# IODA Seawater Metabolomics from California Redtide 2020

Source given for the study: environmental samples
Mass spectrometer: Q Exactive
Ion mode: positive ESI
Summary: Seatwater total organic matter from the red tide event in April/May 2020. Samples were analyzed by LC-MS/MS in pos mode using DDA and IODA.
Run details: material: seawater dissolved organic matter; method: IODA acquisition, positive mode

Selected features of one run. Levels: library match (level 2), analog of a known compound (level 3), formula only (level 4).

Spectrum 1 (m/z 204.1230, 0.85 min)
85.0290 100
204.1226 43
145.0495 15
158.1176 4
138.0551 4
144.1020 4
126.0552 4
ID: Ion formula C9H18NO4+; adduct and structure open. Confidence 1.00.
Peak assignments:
- 204.1226 = C9H18NO4+ precursor
- 158.1176 = C8H16NO2+ loss of CH2O2
- 145.0495 = C6H9O4+ loss of C3H9N
- 144.1020 = C7H14NO2+ loss of C2H4O2
- 138.0551 = C7H8NO2+ loss of C2H10O2
- 126.0552 = C6H8NO2+ loss of C3H10O2
- 85.0290 = C4H5O2+

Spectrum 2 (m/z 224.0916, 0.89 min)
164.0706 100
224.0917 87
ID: Ion formula C11H14NO4+; adduct and structure open. Confidence 0.99.
Peak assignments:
- 224.0917 = C11H14NO4+ precursor
- 164.0706 = C9H10NO2+ loss of C2H4O2

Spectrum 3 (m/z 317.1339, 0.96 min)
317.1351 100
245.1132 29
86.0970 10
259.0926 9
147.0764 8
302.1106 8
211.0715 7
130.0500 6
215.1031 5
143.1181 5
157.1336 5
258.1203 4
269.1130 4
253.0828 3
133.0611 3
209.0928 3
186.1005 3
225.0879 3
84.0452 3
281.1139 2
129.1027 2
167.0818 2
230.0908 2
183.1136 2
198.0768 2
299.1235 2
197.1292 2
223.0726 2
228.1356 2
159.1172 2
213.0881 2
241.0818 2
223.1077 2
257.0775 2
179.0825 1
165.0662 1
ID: C13H21N2O7+; most likely C13H20N2O7 as [M+H]+. No structure assigned. Class: Carboxylic acids and derivatives. Confidence 0.94.
Peak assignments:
- 317.1351 = C13H21N2O7+ precursor
- 302.1106 = C12H18N2O7+•
- 299.1235 = C13H19N2O6+ loss of H2O
- 281.1139 = C13H17N2O5+ loss of 2 H2O
- 269.1130 = C12H17N2O5+ loss of CH4O2
- 259.0926 = C10H15N2O6+ loss of C3H6O
- 257.0775 = C10H13N2O6+ loss of C3H8O
- 253.0828 = C11H13N2O5+ loss of C2H8O2
- 245.1132 = C10H17N2O5+ loss of C3H4O2
- 241.0818 = C10H13N2O5+ loss of C3H8O2
- 225.0879 = C10H13N2O4+ loss of C3H8O3
- 223.1077 = C11H15N2O3+ loss of C2H6O4
- 223.0726 = C10H11N2O4+ loss of C3H10O3
- 215.1031 = C9H15N2O4+
- 213.0881 = C9H13N2O4+
- 211.0715 = C9H11N2O4+
- 209.0928 = C10H13N2O3+
- 198.0768 = C9H12NO4+
- 197.1292 = C10H17N2O2+
- 183.1136 = C9H15N2O2+
- 179.0825 = C9H11N2O2+
- 167.0818 = C8H11N2O2+
- 165.0662 = C8H9N2O2+
- 159.1172 = C12H15+
- 157.1336 = C8H17N2O+
- 147.0764 = C5H11N2O3+
- 143.1181 = C7H15N2O+
- 133.0611 = C4H9N2O3+
- 130.0500 = C5H8NO3+
- 129.1027 = C6H13N2O+
- 86.0970 = C5H12N+
- 84.0452 = C4H6NO+

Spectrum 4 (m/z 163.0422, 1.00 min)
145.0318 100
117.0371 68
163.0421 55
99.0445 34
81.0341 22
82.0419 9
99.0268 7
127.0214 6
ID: Ion formula C6H11O3S+; adduct and structure open. Confidence 0.98.
Peak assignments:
- 163.0421 = C6H11O3S+ precursor
- 145.0318 = C6H9O2S+ loss of H2O
- 127.0214 = C6H7OS+ loss of 2 H2O
- 117.0371 = C5H9OS+ loss of CH2O2
- 99.0445 = C5H7O2+ loss of CH4OS
- 99.0268 = C5H7S+ loss of CH2O2 + H2O
- 81.0341 = C5H5O+ loss of CH6O2S
Candidates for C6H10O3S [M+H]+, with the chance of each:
- C[S+]([O-])CCC=CC(=O)O (in silico): 14%
- not listed: 86%

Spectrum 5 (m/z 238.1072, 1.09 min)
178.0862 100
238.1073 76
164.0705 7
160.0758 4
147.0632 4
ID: C12H16NO4+; most likely C12H15NO4 as [M+H]+. No structure assigned. Confidence 0.88.
Peak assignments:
- 238.1073 = C12H16NO4+ precursor
- 178.0862 = C10H12NO2+ loss of C2H4O2
- 164.0705 = C9H10NO2+ loss of C3H6O2
- 160.0758 = C10H10NO+ loss of C2H6O3

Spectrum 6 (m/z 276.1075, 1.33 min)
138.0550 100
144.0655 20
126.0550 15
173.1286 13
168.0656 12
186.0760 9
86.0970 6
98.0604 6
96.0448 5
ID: Ion formula C11H18NO7+; adduct and structure open. Class: Organooxygen compounds. Confidence 1.00.
Peak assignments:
- 186.0760 = C8H12NO4+ loss of C3H6O3
- 168.0656 = C8H10NO3+
- 144.0655 = C6H10NO3+
- 138.0550 = C7H8NO2+
- 126.0550 = C6H8NO2+
- 98.0604 = C5H8NO+
- 96.0448 = C5H6NO+
- 86.0970 = C5H12N+

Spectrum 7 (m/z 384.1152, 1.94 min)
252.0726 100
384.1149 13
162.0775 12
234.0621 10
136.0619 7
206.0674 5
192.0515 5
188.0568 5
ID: Putatively S-N6-succinyladenosine (C14H17N5O8, [M+H]+): O=C(O)CC(Nc1ncnc2c1ncn2C1OC(CO)C(O)C1O)C(=O)O. Class: Nucleosides, nucleotides, and analogues > Purine nucleosides.
Peak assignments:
- 384.1149 = C14H18N5O8+ precursor
- 252.0726 = C9H10N5O4+
- 206.0674 = C8H8N5O2+
- 188.0568 = C8H6N5O+
- 162.0775 = C7H8N5+
- 136.0619 = C5H6N5+ protonated adenine

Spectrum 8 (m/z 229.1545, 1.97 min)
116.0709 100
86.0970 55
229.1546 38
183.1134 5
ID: C11H21N2O3+; most likely C11H20N2O3 as [M+H]+. No structure assigned. Class: Carboxylic acids and derivatives. Confidence 0.96.
Peak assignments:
- 229.1546 = C11H21N2O3+ precursor
- 183.1134 = C9H15N2O2+ loss of C2H6O
- 116.0709 = C5H10NO2+
- 86.0970 = C5H12N+
Candidates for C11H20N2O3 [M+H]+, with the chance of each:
- H-Ile-Pro-OH, CCC(C)C(N)C(=O)N1CCCC1C(=O)O: 18%
- Leucylproline, CC(C)CC(N)C(=O)N1CCCC1C(=O)O: 14%
- not listed: 68%

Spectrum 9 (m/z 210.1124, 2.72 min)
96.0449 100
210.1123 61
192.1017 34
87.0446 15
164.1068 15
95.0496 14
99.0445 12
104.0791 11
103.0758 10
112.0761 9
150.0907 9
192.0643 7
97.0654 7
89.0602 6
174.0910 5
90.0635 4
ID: Ion formula C11H16NO3+; adduct and structure open. Confidence 1.00.
Peak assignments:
- 210.1123 = C11H16NO3+ precursor
- 192.1017 = C11H14NO2+ loss of H2O
- 174.0910 = C11H12NO+ loss of 2 H2O
- 164.1068 = C10H14NO+ loss of CH2O2
- 150.0907 = C9H12NO+ loss of C2H4O2
- 112.0761 = C6H10NO+ loss of C5H6O2
- 103.0758 = C5H11O2+
- 99.0445 = C5H7O2+
- 97.0654 = C6H9O+
- 96.0449 = C5H6NO+
- 95.0496 = C6H7O+
- 87.0446 = C4H7O2+

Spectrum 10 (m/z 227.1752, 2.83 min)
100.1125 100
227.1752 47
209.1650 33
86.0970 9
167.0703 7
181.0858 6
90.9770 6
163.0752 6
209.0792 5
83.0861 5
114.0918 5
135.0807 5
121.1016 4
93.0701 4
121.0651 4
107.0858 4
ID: Ion formula C12H23N2O2+; adduct and structure open. Confidence 0.92.
Peak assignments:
- 227.1752 = C12H23N2O2+ precursor
- 209.1650 = C12H21N2O+ loss of H2O
- 121.0651 = C8H9O+
- 114.0918 = C6H12NO+
- 107.0858 = C8H11+
- 100.1125 = C6H14N+
- 93.0701 = C7H9+
- 86.0970 = C5H12N+
- 83.0861 = C6H11+

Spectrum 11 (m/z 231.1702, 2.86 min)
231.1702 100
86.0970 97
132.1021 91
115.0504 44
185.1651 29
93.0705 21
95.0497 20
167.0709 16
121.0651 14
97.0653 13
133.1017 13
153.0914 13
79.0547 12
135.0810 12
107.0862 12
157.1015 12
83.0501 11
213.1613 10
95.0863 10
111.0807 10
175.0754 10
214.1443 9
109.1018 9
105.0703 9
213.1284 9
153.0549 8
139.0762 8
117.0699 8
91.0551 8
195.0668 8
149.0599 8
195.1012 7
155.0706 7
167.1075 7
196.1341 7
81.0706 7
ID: C11H23N2O3+; most likely C11H22N2O3 as [M+H]+. No structure assigned. Class: Carboxylic acids and derivatives. Confidence 0.95.
Peak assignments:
- 231.1702 = C11H23N2O3+ precursor
- 214.1443 = C11H20NO3+ loss of NH3
- 196.1341 = C11H18NO2+ loss of H2O + NH3
- 185.1651 = C10H21N2O+ loss of CH2O2
- 167.1075 = C10H15O2+ loss of CH8N2O
- 153.0914 = C9H13O2+ loss of C2H10N2O
- 139.0762 = C8H11O2+ loss of C3H12N2O
- 132.1021 = C6H14NO2+ loss of C5H9NO
- 121.0651 = C8H9O+
- 117.0699 = C9H9+
- 115.0504 = C4H7N2O2+
- 111.0807 = C7H11O+
- 109.1018 = C8H13+
- 107.0862 = C8H11+
- 105.0703 = C8H9+
- 97.0653 = C6H9O+
- 95.0863 = C7H11+
- 95.0497 = C6H7O+
- 93.0705 = C7H9+
- 91.0551 = C7H7+
- 86.0970 = C5H12N+
- 83.0501 = C5H7O+
- 81.0706 = C6H9+
- 79.0547 = C6H7+

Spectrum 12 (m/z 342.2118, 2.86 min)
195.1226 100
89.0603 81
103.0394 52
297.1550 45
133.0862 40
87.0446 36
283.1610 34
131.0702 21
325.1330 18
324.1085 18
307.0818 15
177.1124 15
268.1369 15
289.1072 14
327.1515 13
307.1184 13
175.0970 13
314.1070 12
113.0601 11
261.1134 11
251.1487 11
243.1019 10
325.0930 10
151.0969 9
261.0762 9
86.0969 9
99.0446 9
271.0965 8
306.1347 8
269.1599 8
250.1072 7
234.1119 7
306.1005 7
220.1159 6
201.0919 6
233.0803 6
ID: C14H32NO8+; most likely C14H28O8 as [M+NH4]+. No structure assigned. Confidence 0.93.
Peak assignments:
- 297.1550 = C12H25O8+ loss of C2H7N
- 269.1599 = C11H25O7+ loss of C3H7NO
- 251.1487 = C11H23O6+ loss of C3H9NO2
- 195.1226 = C8H19O5+
- 177.1124 = C8H17O4+
- 175.0970 = C8H15O4+
- 151.0969 = C6H15O4+
- 131.0702 = C6H11O3+
- 113.0601 = C6H9O2+
- 103.0394 = C4H7O3+
- 99.0446 = C5H7O2+
- 89.0603 = C4H9O2+
- 87.0446 = C4H7O2+
